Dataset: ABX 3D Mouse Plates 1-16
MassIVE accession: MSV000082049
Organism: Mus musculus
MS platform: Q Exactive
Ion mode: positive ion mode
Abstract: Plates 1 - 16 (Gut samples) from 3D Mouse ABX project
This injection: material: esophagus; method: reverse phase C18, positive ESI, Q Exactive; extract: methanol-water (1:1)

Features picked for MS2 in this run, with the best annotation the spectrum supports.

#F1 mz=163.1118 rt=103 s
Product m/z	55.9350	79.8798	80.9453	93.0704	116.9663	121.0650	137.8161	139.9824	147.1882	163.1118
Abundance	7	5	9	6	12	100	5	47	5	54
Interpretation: C11H15O+; most likely C11H14O as [M+H]+. No structure assigned. (p = 0.90).
Fragment ions: 163.1118: C11H15O+ (precursor); 121.0650: C8H9O+ loss of C3H6; 93.0704: C7H9+ loss of C4H6O
Ranked candidates for C11H14O [M+H]+: 4'-Isopropylacetophenone, CC(=O)c1ccc(C(C)C)cc1 0.44; something else 0.56

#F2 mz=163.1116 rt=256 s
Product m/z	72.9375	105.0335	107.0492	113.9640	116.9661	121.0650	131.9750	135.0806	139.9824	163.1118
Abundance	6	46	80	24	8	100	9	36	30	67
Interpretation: The ion is C11H15O+. (p = 0.99).
Fragment ions: 163.1118: C11H15O+ (precursor); 135.0806: C9H11O+ loss of C2H4; 121.0650: C8H9O+ loss of C3H6; 107.0492: C7H7O+ loss of C4H8; 105.0335: C7H5O+ loss of C4H10

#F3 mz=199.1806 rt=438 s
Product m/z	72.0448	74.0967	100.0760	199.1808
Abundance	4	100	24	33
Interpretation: C11H23N2O+; most likely C11H22N2O as [M+H]+. No structure assigned. Likely class: Organic carbonic acids and derivatives. (p = 0.96).
Fragment ions: 199.1808: C11H23N2O+ (precursor); 100.0760: C5H10NO+ loss of C6H13N; 74.0967: C4H12N+ loss of C7H11NO
Ranked candidates for C11H22N2O [M+H]+: 3-cyclohexyl-1,1-diethylurea, CCN(CC)C(=O)NC1CCCCC1 0.20; something else 0.80

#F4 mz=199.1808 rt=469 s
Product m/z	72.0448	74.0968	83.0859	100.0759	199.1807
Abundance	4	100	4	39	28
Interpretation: C11H23N2O+; most likely C11H22N2O as [M+H]+. No structure assigned. Likely class: Organic carbonic acids and derivatives. (p = 0.96).
Fragment ions: 199.1807: C11H23N2O+ (precursor); 100.0759: C5H10NO+ loss of C6H13N; 74.0968: C4H12N+ loss of C7H11NO
Ranked candidates for C11H22N2O [M+H]+: 3-cyclohexyl-1,1-diethylurea, CCN(CC)C(=O)NC1CCCCC1 0.20; something else 0.80

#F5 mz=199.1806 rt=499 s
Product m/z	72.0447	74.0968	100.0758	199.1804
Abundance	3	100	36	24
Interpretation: C11H23N2O+; most likely C11H22N2O as [M+H]+. No structure assigned. Likely class: Organic carbonic acids and derivatives. (p = 0.95).
Fragment ions: 199.1804: C11H23N2O+ (precursor); 100.0758: C5H10NO+ loss of C6H13N; 74.0968: C4H12N+ loss of C7H11NO
Ranked candidates for C11H22N2O [M+H]+: 3-cyclohexyl-1,1-diethylurea, CCN(CC)C(=O)NC1CCCCC1 0.20; something else 0.80

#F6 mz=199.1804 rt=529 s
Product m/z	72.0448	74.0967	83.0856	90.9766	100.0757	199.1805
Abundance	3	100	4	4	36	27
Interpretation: C11H23N2O+; most likely C11H22N2O as [M+H]+. No structure assigned. Likely class: Organic carbonic acids and derivatives. (p = 0.96).
Fragment ions: 199.1805: C11H23N2O+ (precursor); 100.0757: C5H10NO+ loss of C6H13N; 74.0967: C4H12N+ loss of C7H11NO
Ranked candidates for C11H22N2O [M+H]+: 3-cyclohexyl-1,1-diethylurea, CCN(CC)C(=O)NC1CCCCC1 0.20; something else 0.80

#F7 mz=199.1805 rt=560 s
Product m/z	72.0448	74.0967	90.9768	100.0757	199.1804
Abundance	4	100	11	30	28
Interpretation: C11H23N2O+; most likely C11H22N2O as [M+H]+. No structure assigned. Likely class: Organic carbonic acids and derivatives. (p = 0.99).
Fragment ions: 199.1804: C11H23N2O+ (precursor); 100.0757: C5H10NO+ loss of C6H13N; 74.0967: C4H12N+ loss of C7H11NO
Ranked candidates for C11H22N2O [M+H]+: 3-cyclohexyl-1,1-diethylurea, CCN(CC)C(=O)NC1CCCCC1 0.29; something else 0.71

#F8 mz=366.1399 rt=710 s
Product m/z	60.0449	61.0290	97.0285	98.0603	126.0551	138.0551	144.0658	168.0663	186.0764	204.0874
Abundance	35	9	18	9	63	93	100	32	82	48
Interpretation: The ion is C14H24NO10+. Likely class: Organooxygen compounds. (p = 1.00).
Fragment ions: 204.0874: C8H14NO5+ loss of C6H10O5; 186.0764: C8H12NO4+ loss of C6H12O6; 168.0663: C8H10NO3+ loss of C6H14O7; 144.0658: C6H10NO3+; 138.0551: C7H8NO2+; 126.0551: C6H8NO2+; 98.0603: C5H8NO+; 97.0285: C5H5O2+; 61.0290: C2H5O2+; 60.0449: C2H6NO+
